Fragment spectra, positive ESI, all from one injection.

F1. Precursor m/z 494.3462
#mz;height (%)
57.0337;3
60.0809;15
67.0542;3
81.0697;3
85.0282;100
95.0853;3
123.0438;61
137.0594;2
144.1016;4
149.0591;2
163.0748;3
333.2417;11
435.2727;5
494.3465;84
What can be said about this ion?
Level 3: CAR 21:4;O2 | C28H47NO6 | [M+H]+. Retention time: 2.7 min.
Assigned peaks: 494.3465 = C28H48NO6+ precursor; 435.2727 = C25H39O6+ (C3H9N lost); 333.2417 = C21H33O3+ (C7H15NO3 lost); 144.1016 = C7H14NO2+; 123.0438 = C7H7O2+; 85.0282 = C4H5O2+; 60.0809 = C3H10N+

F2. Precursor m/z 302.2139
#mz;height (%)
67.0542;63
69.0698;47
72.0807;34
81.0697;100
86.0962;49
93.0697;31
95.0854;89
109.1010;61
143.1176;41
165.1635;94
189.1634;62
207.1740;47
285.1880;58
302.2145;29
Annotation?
Tentative composition C16H32NO2S+. Retention time: 2.7 min.
Assigned peaks: 302.2145 = C16H32NO2S+ precursor; 285.1880 = C16H29O2S+ (NH3 lost); 207.1740 = C14H23O+ (C2H9NOS lost); 189.1634 = C14H21+ (C2H11NO2S lost); 165.1635 = C12H21+ (C4H11NO2S lost); 109.1010 = C8H13+ (C8H19NO2S lost); 95.0854 = C7H11+; 93.0697 = C7H9+; 86.0962 = C5H12N+; 81.0697 = C6H9+; 72.0807 = C4H10N+; 69.0698 = C5H9+; 67.0542 = C5H7+

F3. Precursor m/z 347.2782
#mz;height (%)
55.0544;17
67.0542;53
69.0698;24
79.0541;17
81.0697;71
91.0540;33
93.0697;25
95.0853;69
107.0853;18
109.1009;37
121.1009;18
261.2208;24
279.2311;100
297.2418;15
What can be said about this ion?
Likely formula C19H38O5 ([M+H]+, ion C19H39O5+). Class: Fatty Acyls. Retention time: 2.7 min.
Assigned peaks: 297.2418 = C18H33O3+ (CH6O2 lost); 279.2311 = C18H31O2+ (CH8O3 lost); 261.2208 = C18H29O+ (CH10O4 lost); 121.1009 = C9H13+; 109.1009 = C8H13+; 107.0853 = C8H11+; 95.0853 = C7H11+; 93.0697 = C7H9+; 91.0540 = C7H7+; 81.0697 = C6H9+; 79.0541 = C6H7+; 69.0698 = C5H9+; 67.0542 = C5H7+; 55.0544 = C4H7+
Structure candidates for C19H38O5 [M+H]+, most likely first: methyl 9,10,18-trihydroxyoctadecanoate, COC(=O)CCCCCCCC(O)C(O)CCCCCCCCO: 0.04; 9,18-dihydroxy-10-methoxyoctadecanoic acid, COC(CCCCCCCCO)C(O)CCCCCCCC(=O)O: 0.04; 10,18-dihydroxy-9-methoxyoctadecanoic acid, COC(CCCCCCCC(=O)O)C(O)CCCCCCCCO: 0.04; not listed: 0.88

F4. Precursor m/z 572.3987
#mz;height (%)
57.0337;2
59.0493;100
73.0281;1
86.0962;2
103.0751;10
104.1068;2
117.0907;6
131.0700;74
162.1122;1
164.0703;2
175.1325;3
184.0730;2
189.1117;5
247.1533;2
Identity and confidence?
Likely formula C27H54O11 ([M+NH4]+, ion C27H58NO11+). Retention time: 2.8 min.
Assigned peaks: 189.1117 = C9H17O4+; 131.0700 = C6H11O3+; 117.0907 = C6H13O2+; 103.0751 = C5H11O2+; 59.0493 = C3H7O+
Structure candidates for C27H54O11 [M+NH4]+, most likely first: CC(O)COC(C)COC(C)COC(C)COC(C)COC(C)COC(C)COC(C)COC(C)C(=O)O (in silico): 0.10; CC(O)COC(C)COC(C)COC(C)C(=O)OC(C)COC(C)COC(C)COC(C)COC(C)CO: 0.08; CC(O)COC(C)COC(C)COC(C)COC(C)COC(C)COC(C)COC(C)COCCC(=O)O: 0.07; not listed: 0.75

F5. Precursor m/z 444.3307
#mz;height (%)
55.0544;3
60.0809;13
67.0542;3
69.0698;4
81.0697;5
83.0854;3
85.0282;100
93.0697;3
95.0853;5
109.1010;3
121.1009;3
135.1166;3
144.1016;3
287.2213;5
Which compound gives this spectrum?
Lipid: CAR 17:1;O2 (C24H45NO6, [M+H]+). Retention time: 2.8 min.
Assigned peaks: 287.2213 = C16H31O4+ (C8H15NO2 lost); 95.0853 = C7H11+; 85.0282 = C4H5O2+; 81.0697 = C6H9+; 69.0698 = C5H9+; 60.0809 = C3H10N+

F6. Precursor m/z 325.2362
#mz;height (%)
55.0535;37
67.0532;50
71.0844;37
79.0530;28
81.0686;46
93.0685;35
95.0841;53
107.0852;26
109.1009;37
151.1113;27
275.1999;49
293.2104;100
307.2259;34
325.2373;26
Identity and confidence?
Likely formula C19H32O4 ([M+H]+, ion C19H33O4+). Class: Fatty Acyls. Retention time: 2.8 min.
Assigned peaks: 325.2373 = C19H33O4+ precursor; 307.2259 = C19H31O3+ (H2O lost); 293.2104 = C18H29O3+ (CH4O lost); 275.1999 = C18H27O2+ (CH6O2 lost); 151.1113 = C10H15O+ (C9H18O3 lost); 109.1009 = C8H13+; 107.0852 = C8H11+; 71.0844 = C5H11+; 67.0532 = C5H7+; 55.0535 = C4H7+

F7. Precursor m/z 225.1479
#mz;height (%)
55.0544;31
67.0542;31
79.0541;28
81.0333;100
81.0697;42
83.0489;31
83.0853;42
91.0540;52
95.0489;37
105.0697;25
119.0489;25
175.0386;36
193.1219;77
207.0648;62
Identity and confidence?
Likely formula C13H20O3 ([M+H]+, ion C13H21O3+). Retention time: 2.8 min.
Assigned peaks: 193.1219 = C12H17O2+ (CH4O lost); 119.0489 = C8H7O+ (C5H14O2 lost); 105.0697 = C8H9+ (C5H12O3 lost); 95.0489 = C6H7O+ (C7H14O2 lost); 91.0540 = C7H7+ (C6H14O3 lost); 83.0853 = C6H11+ (C7H10O3 lost); 83.0489 = C5H7O+ (C8H14O2 lost); 81.0697 = C6H9+ (C7H12O3 lost); 81.0333 = C5H5O+ (C8H16O2 lost); 79.0541 = C6H7+ (C7H14O3 lost); 67.0542 = C5H7+ (C8H14O3 lost); 55.0544 = C4H7+ (C9H14O3 lost)
Structure candidates for C13H20O3 [M+H]+, most likely first: methyl 8-(furan-2-yl)octanoate, COC(=O)CCCCCCCc1ccco1: 0.46; 1-(furan-2-yl)-6-methoxy-6-methylheptan-3-one, COC(C)(C)CCC(=O)CCc1ccco1: 0.04; not listed: 0.50

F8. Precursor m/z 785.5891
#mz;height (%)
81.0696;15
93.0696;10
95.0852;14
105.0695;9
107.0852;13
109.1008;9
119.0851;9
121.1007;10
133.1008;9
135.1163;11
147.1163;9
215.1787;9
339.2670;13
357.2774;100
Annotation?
Composition C48H81O8+; not identified further. Class: Steroids and steroid derivatives. Retention time: 2.9 min.
Assigned peaks: 357.2774 = C24H37O2+; 339.2670 = C24H35O+; 215.1787 = C16H23+; 147.1163 = C11H15+; 135.1163 = C10H15+; 133.1008 = C10H13+; 121.1007 = C9H13+; 119.0851 = C9H11+; 109.1008 = C8H13+; 107.0852 = C8H11+; 105.0695 = C8H9+; 95.0852 = C7H11+; 93.0696 = C7H9+; 81.0696 = C6H9+
Structure candidates for C24H40O4 [2M+H]+, most likely first: Deoxycholic acid, CC(CCC(=O)O)C1CCC2C3CCC4CC(O)CCC4(C)C3CC(O)C12C: 0.30; ChenoDeoxyCholic acid, CC(CCC(=O)O)C1CCC2C3C(O)CC4CC(O)CCC4(C)C3CCC12C: 0.04; not listed: 0.66

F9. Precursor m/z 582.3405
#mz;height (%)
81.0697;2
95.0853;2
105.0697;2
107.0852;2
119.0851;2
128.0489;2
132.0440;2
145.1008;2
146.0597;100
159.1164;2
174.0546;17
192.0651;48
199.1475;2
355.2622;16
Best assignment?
Likely formula C34H47NO7 ([M+H]+, ion C34H48NO7+). Class: Steroids and steroid derivatives. Retention time: 2.9 min.
Assigned peaks: 355.2622 = C24H35O2+; 192.0651 = C10H10NO3+; 174.0546 = C10H8NO2+; 146.0597 = C9H8NO+
Structure candidates for C34H47NO7 [M+H]+, most likely first: CC(CCC(=O)O)C1CCC2C3C(O)CC4CC(OC(=O)CC5C(=O)Nc6ccccc65)CCC4(C)C3CC(O)C12C (in silico): 0.17; not listed: 0.83

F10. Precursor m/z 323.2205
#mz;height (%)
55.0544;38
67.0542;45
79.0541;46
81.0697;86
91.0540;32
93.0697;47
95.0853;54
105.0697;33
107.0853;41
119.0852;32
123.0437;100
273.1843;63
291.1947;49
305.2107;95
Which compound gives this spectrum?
Composition C19H31O4+; not identified further. Retention time: 2.9 min.
Assigned peaks: 305.2107 = C19H29O3+ (H2O lost); 291.1947 = C18H27O3+ (CH4O lost); 273.1843 = C18H25O2+ (CH6O2 lost); 123.0437 = C7H7O2+; 119.0852 = C9H11+; 107.0853 = C8H11+; 105.0697 = C8H9+; 95.0853 = C7H11+; 93.0697 = C7H9+; 91.0540 = C7H7+; 81.0697 = C6H9+; 79.0541 = C6H7+; 67.0542 = C5H7+; 55.0544 = C4H7+

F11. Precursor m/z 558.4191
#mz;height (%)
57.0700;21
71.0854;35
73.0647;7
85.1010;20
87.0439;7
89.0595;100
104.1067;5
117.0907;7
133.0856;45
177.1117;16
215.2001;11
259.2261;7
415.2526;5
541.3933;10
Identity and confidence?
Composition C27H60NO10+; not identified further. Class: Organooxygen compounds. Retention time: 2.9 min.
Assigned peaks: 541.3933 = C27H57O10+ (NH3 lost); 415.2526 = C18H39O10+ (C9H21N lost); 259.2261 = C15H31O3+; 215.2001 = C13H27O2+; 177.1117 = C8H17O4+; 133.0856 = C6H13O3+; 117.0907 = C6H13O2+; 89.0595 = C4H9O2+; 87.0439 = C4H7O2+; 85.1010 = C6H13+; 73.0647 = C4H9O+; 71.0854 = C5H11+; 57.0700 = C4H9+

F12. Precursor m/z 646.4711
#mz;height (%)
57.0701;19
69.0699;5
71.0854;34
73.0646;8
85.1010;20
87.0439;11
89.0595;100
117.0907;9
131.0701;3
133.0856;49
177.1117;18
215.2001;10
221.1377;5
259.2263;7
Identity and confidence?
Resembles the [M+NH4]+ spectrum of Polidocanol (CCCCCCCCCCCCOCCOCCOCCOCCOCCOCCOCCOCCOCCO, m/z 600.4681); the precursor differs by +CH2O2. Ion C31H68NO12+, neutral C31H64O12. Treat the relationship as a lead only. Retention time: 2.9 min.
Assigned peaks: 259.2263 = C15H31O3+; 221.1377 = C10H21O5+; 215.2001 = C13H27O2+; 177.1117 = C8H17O4+; 133.0856 = C6H13O3+; 131.0701 = C6H11O3+; 117.0907 = C6H13O2+; 89.0595 = C4H9O2+; 87.0439 = C4H7O2+; 85.1010 = C6H13+; 73.0646 = C4H9O+; 71.0854 = C5H11+; 69.0699 = C5H9+; 57.0701 = C4H9+

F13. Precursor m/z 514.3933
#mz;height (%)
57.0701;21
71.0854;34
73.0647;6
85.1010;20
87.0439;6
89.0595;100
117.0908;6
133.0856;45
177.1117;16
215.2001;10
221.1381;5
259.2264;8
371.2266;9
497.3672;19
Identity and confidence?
Likely formula C25H52O9 ([M+NH4]+, ion C25H56NO9+). Class: Organooxygen compounds. Retention time: 2.9 min.
Assigned peaks: 497.3672 = C25H53O9+ (NH3 lost); 371.2266 = C16H35O9+ (C9H21N lost); 259.2264 = C15H31O3+; 221.1381 = C10H21O5+; 215.2001 = C13H27O2+; 177.1117 = C8H17O4+; 133.0856 = C6H13O3+; 117.0908 = C6H13O2+; 89.0595 = C4H9O2+; 87.0439 = C4H7O2+; 85.1010 = C6H13+; 73.0647 = C4H9O+; 71.0854 = C5H11+; 57.0701 = C4H9+
Structure candidates for C25H52O9 [M+NH4]+, most likely first: CCCCCCCCCOCCOCCOCCOCCOCCOCCOCCOCCO: 0.46; CC(C)CCCCCCOCCOCCOCCOCCOCCOCCOCCOCCO (in silico): 0.03; not listed: 0.51

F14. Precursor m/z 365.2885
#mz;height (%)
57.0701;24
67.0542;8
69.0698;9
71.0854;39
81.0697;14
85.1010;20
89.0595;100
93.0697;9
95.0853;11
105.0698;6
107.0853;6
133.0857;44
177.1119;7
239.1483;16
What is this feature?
Composition C19H41O6+; not identified further. Class: Organooxygen compounds. Retention time: 2.9 min.
Assigned peaks: 239.1483 = C10H23O6+ (C9H18 lost); 177.1119 = C8H17O4+ (C11H24O2 lost); 133.0857 = C6H13O3+; 107.0853 = C8H11+; 105.0698 = C8H9+; 95.0853 = C7H11+; 93.0697 = C7H9+; 89.0595 = C4H9O2+; 85.1010 = C6H13+; 81.0697 = C6H9+; 71.0854 = C5H11+; 69.0698 = C5H9+; 67.0542 = C5H7+; 57.0701 = C4H9+

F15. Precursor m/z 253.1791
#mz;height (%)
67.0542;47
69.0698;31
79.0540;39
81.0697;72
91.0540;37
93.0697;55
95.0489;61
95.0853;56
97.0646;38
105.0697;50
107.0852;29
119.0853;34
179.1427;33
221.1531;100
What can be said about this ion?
Likely formula C15H24O3 ([M+H]+, ion C15H25O3+). Retention time: 2.9 min.
Assigned peaks: 221.1531 = C14H21O2+ (CH4O lost); 179.1427 = C12H19O+ (C3H6O2 lost); 119.0853 = C9H11+ (C6H14O3 lost); 107.0852 = C8H11+ (C7H14O3 lost); 105.0697 = C8H9+ (C7H16O3 lost); 97.0646 = C6H9O+ (C9H16O2 lost); 95.0853 = C7H11+ (C8H14O3 lost); 95.0489 = C6H7O+ (C9H18O2 lost); 93.0697 = C7H9+ (C8H16O3 lost); 91.0540 = C7H7+ (C8H18O3 lost); 81.0697 = C6H9+ (C9H16O3 lost); 79.0540 = C6H7+ (C9H18O3 lost); 69.0698 = C5H9+ (C10H16O3 lost); 67.0542 = C5H7+ (C10H18O3 lost)

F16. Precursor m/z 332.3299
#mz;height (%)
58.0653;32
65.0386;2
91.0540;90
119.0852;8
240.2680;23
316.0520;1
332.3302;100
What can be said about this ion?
Benzyl-dimethyl-tetradecylammonium, CCCCCCCCCCCCCC[N+](C)(C)Cc1ccccc1 or a close isomer (C23H42N, [M]+). Class: Benzene and substituted derivatives. Retention time: 3.0 min.
Assigned peaks: 332.3302 = C23H42N+ precursor; 240.2680 = C16H34N+ (C7H8 lost); 119.0852 = C9H11+; 91.0540 = C7H7+; 58.0653 = C3H8N+
Structure candidates for C23H42N [M]+, most likely first: Benzyl-dimethyl-tetradecylammonium, CCCCCCCCCCCCCC[N+](C)(C)Cc1ccccc1: 0.96; not listed: 0.04

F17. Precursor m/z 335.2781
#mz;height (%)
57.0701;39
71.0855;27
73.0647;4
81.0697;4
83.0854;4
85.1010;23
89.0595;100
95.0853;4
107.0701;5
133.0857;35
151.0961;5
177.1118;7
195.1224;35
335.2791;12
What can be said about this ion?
Composition C18H39O5+; not identified further. Class: Organooxygen compounds. Retention time: 3.0 min.
Assigned peaks: 335.2791 = C18H39O5+ precursor; 195.1224 = C8H19O5+ (C10H20 lost); 151.0961 = C6H15O4+ (C12H24O lost); 107.0701 = C4H11O3+; 85.1010 = C6H13+; 81.0697 = C6H9+; 71.0855 = C5H11+; 57.0701 = C4H9+

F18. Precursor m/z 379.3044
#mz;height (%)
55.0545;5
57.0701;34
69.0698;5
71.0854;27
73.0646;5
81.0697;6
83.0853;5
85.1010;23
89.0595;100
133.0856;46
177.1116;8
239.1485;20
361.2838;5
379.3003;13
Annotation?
Composition C20H43O6+; not identified further. Class: Organooxygen compounds. Retention time: 3.0 min.
Assigned peaks: 379.3003 = C20H43O6+ precursor; 239.1485 = C10H23O6+ (C10H20 lost); 177.1116 = C8H17O4+; 133.0856 = C6H13O3+; 89.0595 = C4H9O2+; 85.1010 = C6H13+; 83.0853 = C6H11+; 81.0697 = C6H9+; 73.0646 = C4H9O+; 71.0854 = C5H11+; 69.0698 = C5H9+; 57.0701 = C4H9+; 55.0545 = C4H7+

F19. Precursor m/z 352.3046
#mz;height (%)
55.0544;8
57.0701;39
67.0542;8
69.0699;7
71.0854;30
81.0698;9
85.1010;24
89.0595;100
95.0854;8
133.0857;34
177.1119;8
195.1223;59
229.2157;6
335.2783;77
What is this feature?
Likely formula C18H38O5 ([M+NH4]+, ion C18H42NO5+). Class: Organooxygen compounds. Retention time: 3.0 min.
Assigned peaks: 335.2783 = C18H39O5+ (NH3 lost); 195.1223 = C8H19O5+ (C10H23N lost); 95.0854 = C7H11+; 85.1010 = C6H13+; 81.0698 = C6H9+; 71.0854 = C5H11+; 69.0699 = C5H9+; 67.0542 = C5H7+; 57.0701 = C4H9+; 55.0544 = C4H7+
Structure candidates for C18H38O5 [M+NH4]+, most likely first: 2-[2-[2-(2-decoxyethoxy)ethoxy]ethoxy]ethanol, CCCCCCCCCCOCCOCCOCCOCCO: 0.37; 2-[2-[2-[2-(8-methylnonoxy)ethoxy]ethoxy]ethoxy]ethanol, CC(C)CCCCCCCOCCOCCOCCOCCO: 0.05; not listed: 0.58

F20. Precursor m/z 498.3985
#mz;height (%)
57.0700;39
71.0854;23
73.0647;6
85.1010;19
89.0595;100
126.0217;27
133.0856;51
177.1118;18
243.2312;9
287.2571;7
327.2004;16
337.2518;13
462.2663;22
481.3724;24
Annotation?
Likely formula C25H52O8 ([M+NH4]+, ion C25H56NO8+). Class: Organooxygen compounds. Retention time: 3.0 min.
Assigned peaks: 481.3724 = C25H53O8+ (NH3 lost); 327.2004 = C14H31O8+ (C11H25N lost); 243.2312 = C15H31O2+; 177.1118 = C8H17O4+; 133.0856 = C6H13O3+; 89.0595 = C4H9O2+; 85.1010 = C6H13+; 73.0647 = C4H9O+; 71.0854 = C5H11+; 57.0700 = C4H9+
Structure candidates for C25H52O8 [M+NH4]+, most likely first: CCCCCCCCCCCOCCOCCOCCOCCOCCOCCOCCO: 0.47; not listed: 0.53

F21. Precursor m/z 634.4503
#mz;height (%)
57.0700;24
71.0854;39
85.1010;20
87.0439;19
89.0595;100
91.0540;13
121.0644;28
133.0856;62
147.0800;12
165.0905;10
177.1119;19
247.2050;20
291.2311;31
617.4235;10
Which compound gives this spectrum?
Nonoxynol-9, C33H60O10, [M+NH4]+, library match (level 2). SMILES CCCCCCCCCc1ccc(OCCOCCOCCOCCOCCOCCOCCOCCOCCO)cc1. (Benzenoids > Phenol ethers). Retention time: 3.0 min.
Assigned peaks: 617.4235 = C33H61O10+ (NH3 lost); 291.2311 = C19H31O2+ (*CCOCCOc1ccc(CCCCCCCCC)cc1); 247.2050 = C17H27O+ (*CCOc1ccc(CCCCCCCCC)cc1); 177.1119 = C8H17O4+ (*CCOCCOCCOCCO); 165.0905 = C10H13O2+; 147.0800 = C10H11O+; 133.0856 = C6H13O3+ (*CCOCCOCCO); 121.0644 = C8H9O+; 91.0540 = C7H7+ benzyl/tropylium; 89.0595 = C4H9O2+ (*CCOCCO); 87.0439 = C4H7O2+; 85.1010 = C6H13+ (*CCCCCC); 71.0854 = C5H11+ (*CCCCC); 57.0700 = C4H9+ (*CCCC)

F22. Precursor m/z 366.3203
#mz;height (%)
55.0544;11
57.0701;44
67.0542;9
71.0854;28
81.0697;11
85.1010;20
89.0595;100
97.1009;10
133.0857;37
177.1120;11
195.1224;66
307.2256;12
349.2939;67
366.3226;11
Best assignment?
Likely formula C19H40O5 ([M+NH4]+, ion C19H44NO5+). Class: Organooxygen compounds. Retention time: 3.1 min.
Assigned peaks: 366.3226 = C19H44NO5+ precursor; 349.2939 = C19H41O5+ (NH3 lost); 195.1224 = C8H19O5+ (C11H25N lost); 97.1009 = C7H13+; 85.1010 = C6H13+; 81.0697 = C6H9+; 71.0854 = C5H11+; 67.0542 = C5H7+; 57.0701 = C4H9+; 55.0544 = C4H7+
Structure candidates for C19H40O5 [M+NH4]+, most likely first: 2-[2-[2-(2-undecoxyethoxy)ethoxy]ethoxy]ethanol, CCCCCCCCCCCOCCOCCOCCOCCO: 0.50; 2-[2-[2-[2-(9-methyldecoxy)ethoxy]ethoxy]ethoxy]ethanol, CC(C)CCCCCCCCOCCOCCOCCOCCO: 0.04; not listed: 0.46

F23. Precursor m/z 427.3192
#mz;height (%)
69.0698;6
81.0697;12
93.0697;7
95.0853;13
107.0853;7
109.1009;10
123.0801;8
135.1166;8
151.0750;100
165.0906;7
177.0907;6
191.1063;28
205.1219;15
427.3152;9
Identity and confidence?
Composition C28H43O3+; not identified further. Class: Prenol lipids. Retention time: 3.1 min.
Assigned peaks: 427.3152 = C28H43O3+ precursor; 205.1219 = C13H17O2+; 191.1063 = C12H15O2+; 177.0907 = C11H13O2+; 165.0906 = C10H13O2+; 151.0750 = C9H11O2+; 135.1166 = C10H15+; 123.0801 = C8H11O+; 109.1009 = C8H13+; 107.0853 = C8H11+; 95.0853 = C7H11+; 93.0697 = C7H9+; 81.0697 = C6H9+; 69.0698 = C5H9+
Structure candidates for C28H42O3 [M+H]+, most likely first: 13'-Hydroxy-gamma-tocotrienol, CC(=CCCC(C)=CCCC(C)=CCCC1(C)CCc2cc(O)c(C)c(C)c2O1)CO: 0.17; not listed: 0.83

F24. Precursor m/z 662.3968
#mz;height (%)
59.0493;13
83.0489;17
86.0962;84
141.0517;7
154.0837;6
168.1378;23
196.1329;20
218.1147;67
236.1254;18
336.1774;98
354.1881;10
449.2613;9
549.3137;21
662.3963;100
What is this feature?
Level 2: Enniatin B | C33H57N3O9 | [M+Na]+ | CC(C)C1OC(=O)C(C(C)C)N(C)C(=O)C(C(C)C)OC(=O)C(C(C)C)N(C)C(=O)C(C(C)C)OC(=O)C(C(C)C)N(C)C1=O Regioisomers cannot be ruled out by MS2. Class: Organic acids and derivatives / Peptidomimetics. Retention time: 3.1 min.
Assigned peaks: 662.3963 = C33H57N3NaO9+ precursor; 549.3137 = C27H46N2NaO8+ (C6H11NO lost); 449.2613 = C22H38N2NaO6+; 354.1881 = C16H29NNaO6+; 336.1774 = C16H27NNaO5+; 236.1254 = C11H19NNaO3+; 218.1147 = C11H17NNaO2+; 196.1329 = C11H18NO2+; 168.1378 = C10H18NO+; 154.0837 = C6H13NNaO2+; 141.0517 = C5H10NaO3+; 86.0962 = C5H12N+; 83.0489 = C5H7O+

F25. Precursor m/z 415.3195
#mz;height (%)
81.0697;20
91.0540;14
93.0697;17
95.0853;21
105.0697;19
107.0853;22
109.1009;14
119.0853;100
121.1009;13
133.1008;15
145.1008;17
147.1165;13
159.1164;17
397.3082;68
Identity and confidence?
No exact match. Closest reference: a known compound, CCOC(=O)CCC(C)C1CCC2C3CCC4CC(O)CCC4(C)C3CC(O)C12C ([M+H-H2O]+ 403.3207), shifted by +12.0000 (+C). Ion formula C27H43O3+. The link is tentative. Retention time: 3.1 min.
Assigned peaks: 397.3082 = C27H41O2+ (H2O lost); 159.1164 = C12H15+; 147.1165 = C11H15+; 145.1008 = C11H13+; 133.1008 = C10H13+; 121.1009 = C9H13+; 119.0853 = C9H11+; 109.1009 = C8H13+; 107.0853 = C8H11+; 105.0697 = C8H9+; 95.0853 = C7H11+; 93.0697 = C7H9+; 91.0540 = C7H7+; 81.0697 = C6H9+

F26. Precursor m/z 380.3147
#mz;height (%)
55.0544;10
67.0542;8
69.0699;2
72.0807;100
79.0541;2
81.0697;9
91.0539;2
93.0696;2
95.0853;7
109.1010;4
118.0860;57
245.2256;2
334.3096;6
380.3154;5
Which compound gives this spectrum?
Likely formula C23H41NO3 ([M+H]+, ion C23H42NO3+). Class: Carboxylic acids and derivatives. Retention time: 3.2 min.
Assigned peaks: 380.3154 = C23H42NO3+ precursor; 334.3096 = C22H40NO+ (CH2O2 lost); 118.0860 = C5H12NO2+; 95.0853 = C7H11+; 81.0697 = C6H9+; 72.0807 = C4H10N+; 67.0542 = C5H7+; 55.0544 = C4H7+

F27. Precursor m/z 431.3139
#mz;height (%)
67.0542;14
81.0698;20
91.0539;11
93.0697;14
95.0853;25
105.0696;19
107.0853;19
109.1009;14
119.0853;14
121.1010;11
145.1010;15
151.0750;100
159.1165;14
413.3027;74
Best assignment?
Composition C27H43O4+; not identified further. Retention time: 3.2 min.
Assigned peaks: 413.3027 = C27H41O3+ (H2O lost); 159.1165 = C12H15+; 151.0750 = C9H11O2+; 145.1010 = C11H13+; 121.1010 = C9H13+; 119.0853 = C9H11+; 109.1009 = C8H13+; 107.0853 = C8H11+; 105.0696 = C8H9+; 95.0853 = C7H11+; 93.0697 = C7H9+; 91.0539 = C7H7+; 81.0698 = C6H9+; 67.0542 = C5H7+
Structure candidates, most likely first: CC1=C(CCC(C)CO)OC2CC3C4CCC5CC(O)CCC5(C)C4CC(=O)C3(C)C12 as [M+H]+: 0.06; CC(=CCCC(C)C1CCC2C3C(O)CC4CC(O)CCC4(C)C3CC(O)C12C)C(=O)O as [M+H-H2O]+: 0.05; not listed: 0.89

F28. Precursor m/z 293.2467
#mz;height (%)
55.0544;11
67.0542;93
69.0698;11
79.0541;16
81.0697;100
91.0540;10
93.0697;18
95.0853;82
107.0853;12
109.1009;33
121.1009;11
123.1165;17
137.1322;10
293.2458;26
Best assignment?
Composition C19H33O2+; not identified further. Class: Fatty Acyls. Retention time: 3.2 min.
Assigned peaks: 293.2458 = C19H33O2+ precursor; 137.1322 = C10H17+ (C9H16O2 lost); 123.1165 = C9H15+ (C10H18O2 lost); 121.1009 = C9H13+ (C10H20O2 lost); 109.1009 = C8H13+ (C11H20O2 lost); 107.0853 = C8H11+ (C11H22O2 lost); 95.0853 = C7H11+ (C12H22O2 lost); 93.0697 = C7H9+; 91.0540 = C7H7+; 81.0697 = C6H9+; 79.0541 = C6H7+; 69.0698 = C5H9+; 67.0542 = C5H7+; 55.0544 = C4H7+

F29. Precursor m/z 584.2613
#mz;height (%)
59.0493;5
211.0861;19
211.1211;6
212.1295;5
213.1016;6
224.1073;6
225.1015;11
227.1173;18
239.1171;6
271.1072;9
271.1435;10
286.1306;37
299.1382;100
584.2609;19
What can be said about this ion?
Unknown. Retention time: 3.3 min.

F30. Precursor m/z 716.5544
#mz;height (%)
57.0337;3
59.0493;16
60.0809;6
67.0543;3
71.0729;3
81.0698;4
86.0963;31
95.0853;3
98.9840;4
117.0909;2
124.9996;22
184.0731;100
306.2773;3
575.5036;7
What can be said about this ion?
[M+H]+ of PC O-32:2, C40H78NO7P (rule-based lipid annotation). Sum composition; the individual chains are not resolved. Retention time: 3.4 min.
Assigned peaks: 575.5036 = C37H67O4+ (C3H12NO3P lost); 184.0731 = C5H15NO4P+; 124.9996 = C2H6O4P+; 86.0963 = C5H12N+; 60.0809 = C3H10N+; 59.0493 = C3H7O+

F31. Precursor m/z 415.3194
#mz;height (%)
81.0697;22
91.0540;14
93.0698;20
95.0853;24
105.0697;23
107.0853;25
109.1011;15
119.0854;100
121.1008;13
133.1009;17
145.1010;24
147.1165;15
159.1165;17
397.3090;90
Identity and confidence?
Unassigned. Retention time: 3.4 min.

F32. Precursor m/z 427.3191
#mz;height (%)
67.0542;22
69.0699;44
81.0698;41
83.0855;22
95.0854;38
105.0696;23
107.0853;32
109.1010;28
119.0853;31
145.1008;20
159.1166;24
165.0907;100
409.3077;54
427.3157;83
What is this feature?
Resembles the [M+H-H2O]+ spectrum of Calcidiol (C=C1CCC(O)CC1=CC=C1CCCC2(C)C1CCC2C(C)CCCC(C)(C)O, m/z 383.3308); the precursor differs by +CO2. That gives C28H43O3+. Treat the relationship as a lead only. Retention time: 3.4 min.
Assigned peaks: 427.3157 = C28H43O3+ precursor; 409.3077 = C28H41O2+ (H2O lost); 165.0907 = C10H13O2+; 159.1166 = C12H15+; 119.0853 = C9H11+; 109.1010 = C8H13+; 107.0853 = C8H11+; 105.0696 = C8H9+; 95.0854 = C7H11+; 83.0855 = C6H11+; 81.0698 = C6H9+; 69.0699 = C5H9+; 67.0542 = C5H7+

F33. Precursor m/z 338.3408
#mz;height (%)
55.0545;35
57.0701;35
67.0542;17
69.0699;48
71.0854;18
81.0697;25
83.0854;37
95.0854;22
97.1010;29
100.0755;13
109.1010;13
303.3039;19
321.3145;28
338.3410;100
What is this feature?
Likely formula C22H43NO ([M+H]+, ion C22H44NO+). Class: Fatty Acyls. Retention time: 3.5 min.
Assigned peaks: 338.3410 = C22H44NO+ precursor; 321.3145 = C22H41O+ (NH3 lost); 303.3039 = C22H39+ (H2O + NH3 lost); 109.1010 = C8H13+; 100.0755 = C5H10NO+; 97.1010 = C7H13+; 95.0854 = C7H11+; 83.0854 = C6H11+; 81.0697 = C6H9+; 71.0854 = C5H11+; 69.0699 = C5H9+; 67.0542 = C5H7+; 57.0701 = C4H9+; 55.0545 = C4H7+

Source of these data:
Species: Mus musculus
MS platform: Q Exactive
Study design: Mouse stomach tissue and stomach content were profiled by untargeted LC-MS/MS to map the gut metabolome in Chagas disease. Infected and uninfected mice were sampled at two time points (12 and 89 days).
Sample metadata: method: C8 reverse phase, positive ESI, Q Exactive Plus, ddMS2; material: stomach tissue
Project: Mice GIMap Stomach Positive
